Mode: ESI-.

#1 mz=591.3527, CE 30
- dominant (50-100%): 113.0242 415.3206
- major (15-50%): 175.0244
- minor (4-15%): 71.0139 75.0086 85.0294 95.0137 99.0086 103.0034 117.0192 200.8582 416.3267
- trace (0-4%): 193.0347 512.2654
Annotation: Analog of Olean-12-en-28-oic acid, 3-(beta-D-glucopyranuronosyloxy)-23-hydroxy-, (3beta,5xi,9xi,18xi)- (CC1(C)CCC2(C(=O)O)CCC3(C)C(=CCC4C5(C)CCC(OC6OC(C(=O)O)C(O)C(O)C6O)C(C)(CO)C5CCC43C)C2C1); mass difference -56.0262, -C3H4O. That gives C33H52O9 ([M-H]-). The formula is firmer than the structure. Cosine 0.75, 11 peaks. Eluted at 5.5 min.
Assigned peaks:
71.0139 = C3H3O2-
75.0086 = C2H3O3-
85.0294 = C4H5O2-
99.0086 = C4H3O3-
113.0242 = C5H5O3-
175.0244 = C6H7O6-
415.3206 = C27H43O3-

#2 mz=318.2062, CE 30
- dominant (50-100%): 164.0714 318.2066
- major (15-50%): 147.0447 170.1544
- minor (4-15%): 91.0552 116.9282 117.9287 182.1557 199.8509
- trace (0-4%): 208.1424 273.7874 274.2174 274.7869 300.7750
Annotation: Phe-C10:0, CCCCCCCCCC(=O)NC(Cc1ccccc1)C(=O)O or a close isomer (C19H29NO3, [M-H]-). Class: Carboxylic acids and derivatives. Estimated probability 0.90. Eluted at 5.6 min.
Assigned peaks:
91.0552 = C7H7-
147.0447 = C9H7O2-
164.0714 = C9H10NO2-
170.1544 = C10H20NO-
318.2066 = C19H28NO3- precursor
Chance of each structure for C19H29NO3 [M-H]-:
Phe-C10:0, CCCCCCCCCC(=O)NC(Cc1ccccc1)C(=O)O 45%
none of these 55%

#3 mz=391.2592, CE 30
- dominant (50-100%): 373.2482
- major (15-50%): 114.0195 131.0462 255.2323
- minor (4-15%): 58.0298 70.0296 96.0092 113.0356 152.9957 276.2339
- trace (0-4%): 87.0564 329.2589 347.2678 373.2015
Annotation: C22H35N2O4-; most likely C22H36N2O4 as [M-H]-. No structure assigned. Class: Carboxylic acids and derivatives. Estimated probability 0.95. Eluted at 5.6 min.
Assigned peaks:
58.0298 = C2H4NO-
70.0296 = C3H4NO-
96.0092 = C4H2NO2-
113.0356 = C4H5N2O2-
114.0195 = C4H4NO3-
131.0462 = C4H7N2O3-
255.2323 = C16H31O2-
373.2482 = C22H33N2O3- (H2O lost)

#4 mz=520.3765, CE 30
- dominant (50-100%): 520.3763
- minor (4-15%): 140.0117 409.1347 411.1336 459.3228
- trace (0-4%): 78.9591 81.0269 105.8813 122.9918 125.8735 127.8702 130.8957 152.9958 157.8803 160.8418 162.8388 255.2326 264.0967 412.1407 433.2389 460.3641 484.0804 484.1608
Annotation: Unknown. Eluted at 5.6 min.

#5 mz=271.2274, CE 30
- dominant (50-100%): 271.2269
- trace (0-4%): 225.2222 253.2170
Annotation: The ion is C16H31O3-. Class: Fatty Acyls. Estimated probability 1.00. Eluted at 5.6 min.
Assigned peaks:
225.2222 = C15H29O- (CH2O2 lost)
253.2170 = C16H29O2- (H2O lost)
271.2269 = C16H31O3- precursor

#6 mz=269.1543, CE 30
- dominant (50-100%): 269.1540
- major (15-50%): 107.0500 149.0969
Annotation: C18H21O2-; most likely C18H22O2 as [M-H]-. No structure assigned. Estimated probability 1.00. Eluted at 5.6 min.
Assigned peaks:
107.0500 = C7H7O-
149.0969 = C10H13O-
269.1540 = C18H21O2- precursor

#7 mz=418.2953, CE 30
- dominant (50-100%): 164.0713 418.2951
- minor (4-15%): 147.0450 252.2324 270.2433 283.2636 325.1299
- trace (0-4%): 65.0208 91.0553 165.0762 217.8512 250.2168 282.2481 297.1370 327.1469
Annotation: C25H40NO4-; most likely C25H41NO4 as [M-H]-. No structure assigned. Class: Carboxylic acids and derivatives. Estimated probability 0.98. Eluted at 5.6 min.
Assigned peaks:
147.0450 = C9H7O2-
164.0713 = C9H10NO2-
250.2168 = C16H28NO-
252.2324 = C16H30NO-
270.2433 = C16H32NO2-
283.2636 = C18H35O2-
418.2951 = C25H40NO4- precursor

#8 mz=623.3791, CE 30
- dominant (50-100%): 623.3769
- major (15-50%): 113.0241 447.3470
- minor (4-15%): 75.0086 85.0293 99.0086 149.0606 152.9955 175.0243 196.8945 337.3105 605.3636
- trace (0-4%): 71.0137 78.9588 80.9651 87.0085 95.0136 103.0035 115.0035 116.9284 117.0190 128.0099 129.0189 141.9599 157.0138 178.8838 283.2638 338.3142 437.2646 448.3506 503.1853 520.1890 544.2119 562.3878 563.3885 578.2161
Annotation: The ion is C34H55O10-. Estimated probability 0.98. Eluted at 5.6 min.
Assigned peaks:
75.0086 = C2H3O3-
85.0293 = C4H5O2-
95.0136 = C5H3O2-
99.0086 = C4H3O3-
103.0035 = C3H3O4-
113.0241 = C5H5O3-
117.0190 = C4H5O4-
129.0189 = C5H5O4-
149.0606 = C9H9O2-
157.0138 = C6H5O5-
175.0243 = C6H7O6-
337.3105 = C22H41O2-
447.3470 = C28H47O4-
623.3769 = C34H55O10- precursor

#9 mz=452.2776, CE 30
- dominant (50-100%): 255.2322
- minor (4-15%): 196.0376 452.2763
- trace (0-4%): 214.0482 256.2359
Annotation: Level 3: LPE 16:0 | C21H44NO7P | [M-H]-. Eluted at 5.6 min.
Assigned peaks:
196.0376 = C5H11NO5P-
255.2322 = C16H31O2-
452.2763 = C21H43NO7P- precursor

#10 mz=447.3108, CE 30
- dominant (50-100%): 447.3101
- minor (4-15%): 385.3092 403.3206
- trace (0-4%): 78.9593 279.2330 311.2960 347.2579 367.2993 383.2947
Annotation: C27H43O5-; most likely C27H44O5 as [M-H]-. No structure assigned. Class: Steroids and steroid derivatives. Estimated probability 0.97. Eluted at 5.6 min.
Assigned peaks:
279.2330 = C18H31O2-
347.2579 = C22H35O3-
367.2993 = C26H39O- (CH4O4 lost)
383.2947 = C26H39O2- (CH2O2 + H2O lost)
385.3092 = C26H41O2- (CH2O3 lost)
403.3206 = C26H43O3- (CO2 lost)
447.3101 = C27H43O5- precursor
Chance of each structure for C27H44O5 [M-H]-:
CC(=CCCC(C)C1CCC2C3C(O)CC4CC(O)CCC4(C)C3CC(O)C12C)C(=O)O 8%
Paniculogenin, CC1COC2(OC3CC4C5CC(O)C6CC(O)CCC6(C)C5CCC4(C)C3C2C)C(O)C1 8%
none of these 84%

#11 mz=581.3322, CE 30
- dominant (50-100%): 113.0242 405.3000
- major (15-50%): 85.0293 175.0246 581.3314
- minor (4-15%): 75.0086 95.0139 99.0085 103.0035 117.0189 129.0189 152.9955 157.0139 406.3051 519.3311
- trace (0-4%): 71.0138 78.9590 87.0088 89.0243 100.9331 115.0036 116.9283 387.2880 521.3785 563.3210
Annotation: The ion is C31H49O10-. Estimated probability 0.99. Eluted at 5.7 min.
Assigned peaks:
75.0086 = C2H3O3-
85.0293 = C4H5O2-
95.0139 = C5H3O2-
99.0085 = C4H3O3-
103.0035 = C3H3O4-
113.0242 = C5H5O3-
117.0189 = C4H5O4-
129.0189 = C5H5O4-
157.0139 = C6H5O5-
175.0246 = C6H7O6-
405.3000 = C25H41O4-
519.3311 = C30H47O7- (CH2O3 lost)
581.3314 = C31H49O10- precursor

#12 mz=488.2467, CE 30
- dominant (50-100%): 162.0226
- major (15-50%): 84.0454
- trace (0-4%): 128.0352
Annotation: C27H38NO5S-; most likely C27H39NO5S as [M-H]-. No structure assigned. Estimated probability 0.96. Eluted at 5.7 min.
Assigned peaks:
84.0454 = C4H6NO-
162.0226 = C5H8NO3S-
Chance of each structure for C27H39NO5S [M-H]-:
CCC=CCC=CCC=CCC=CCC=CCC=CC(CC(=O)O)SCC(NC(C)=O)C(=O)O (in silico) 15%
CCC=CCC=CCC=CCC=CCC=CC=CC(CCC(=O)O)SCC(NC(C)=O)C(=O)O (in silico) 3%
none of these 82%

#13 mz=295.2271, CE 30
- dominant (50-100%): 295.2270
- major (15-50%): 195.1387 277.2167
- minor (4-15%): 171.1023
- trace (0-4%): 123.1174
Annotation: The ion is C18H31O3-. Class: Fatty Acyls. May be an in-source fragment. Estimated probability 1.00. Eluted at 5.7 min.
Assigned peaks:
171.1023 = C9H15O3-
195.1387 = C12H19O2-
277.2167 = C18H29O2- (H2O lost)
295.2270 = C18H31O3- precursor

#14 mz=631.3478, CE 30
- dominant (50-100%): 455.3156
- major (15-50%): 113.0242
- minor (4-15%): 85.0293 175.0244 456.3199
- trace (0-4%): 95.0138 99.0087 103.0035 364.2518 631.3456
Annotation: C35H51O10-; most likely C35H52O10 as [M-H]-. No structure assigned. Estimated probability 0.89. Eluted at 5.7 min.
Assigned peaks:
85.0293 = C4H5O2-
113.0242 = C5H5O3-
175.0244 = C6H7O6-
455.3156 = C29H43O4-
631.3456 = C35H51O10- precursor

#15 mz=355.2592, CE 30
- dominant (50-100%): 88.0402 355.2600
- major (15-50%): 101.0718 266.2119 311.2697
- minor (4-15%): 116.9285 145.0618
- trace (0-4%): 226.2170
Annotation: The ion is C19H35N2O4-. Class: Carboxylic acids and derivatives. Estimated probability 0.99. Eluted at 5.7 min.
Assigned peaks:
88.0402 = C3H6NO2-
101.0718 = C4H9N2O-
145.0618 = C5H9N2O3-
266.2119 = C16H28NO2- (C3H7NO2 lost)
311.2697 = C18H35N2O2- (CO2 lost)
355.2600 = C19H35N2O4- precursor

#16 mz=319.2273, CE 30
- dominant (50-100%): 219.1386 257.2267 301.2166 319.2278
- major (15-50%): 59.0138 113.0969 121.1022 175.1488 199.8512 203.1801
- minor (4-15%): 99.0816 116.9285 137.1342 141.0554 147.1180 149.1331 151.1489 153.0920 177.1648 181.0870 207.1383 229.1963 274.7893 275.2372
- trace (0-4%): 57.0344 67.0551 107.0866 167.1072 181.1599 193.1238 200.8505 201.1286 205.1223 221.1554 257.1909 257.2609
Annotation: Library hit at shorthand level: FA 20:4;O | C20H32O3 | [M-H]-. (fatty acid). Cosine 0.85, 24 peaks. Eluted at 5.7 min.
Assigned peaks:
57.0344 = C3H5O-
59.0138 = C2H3O2-
67.0551 = C5H7-
99.0816 = C6H11O-
107.0866 = C8H11-
113.0969 = C7H13O-
121.1022 = C9H13-
147.1180 = C11H15-
149.1331 = C11H17-
151.1489 = C11H19-
167.1072 = C10H15O2-
175.1488 = C13H19-
177.1648 = C13H21-
193.1238 = C12H17O2-
201.1286 = C14H17O-
203.1801 = C15H23-
205.1223 = C13H17O2-
219.1386 = C14H19O2-
229.1963 = C17H25- (C3H6O3 lost)
257.2267 = C19H29- (CH2O3 lost)
275.2372 = C19H31O- (CO2 lost)
301.2166 = C20H29O2- (H2O lost)
319.2278 = C20H31O3- precursor

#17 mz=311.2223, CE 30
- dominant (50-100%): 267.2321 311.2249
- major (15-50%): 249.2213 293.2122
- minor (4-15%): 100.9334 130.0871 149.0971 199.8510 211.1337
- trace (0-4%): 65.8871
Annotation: No confident match or formula. Eluted at 5.7 min.

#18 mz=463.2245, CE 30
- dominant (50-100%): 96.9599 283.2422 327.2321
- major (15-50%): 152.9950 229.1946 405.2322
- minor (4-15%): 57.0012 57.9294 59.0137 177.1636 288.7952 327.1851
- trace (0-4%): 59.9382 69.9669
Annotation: Unknown. Eluted at 5.8 min.

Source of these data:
Species: Mus musculus
MS platform: Thermo Orbitrap Exploris 120
Extract: 80% methanol-water
Material: ileal contents
Strain: C57BL/6J
Treatment: sodium fluoride (gavage)
Dose: 12 mg/kg
Time: 8 weeks
Title: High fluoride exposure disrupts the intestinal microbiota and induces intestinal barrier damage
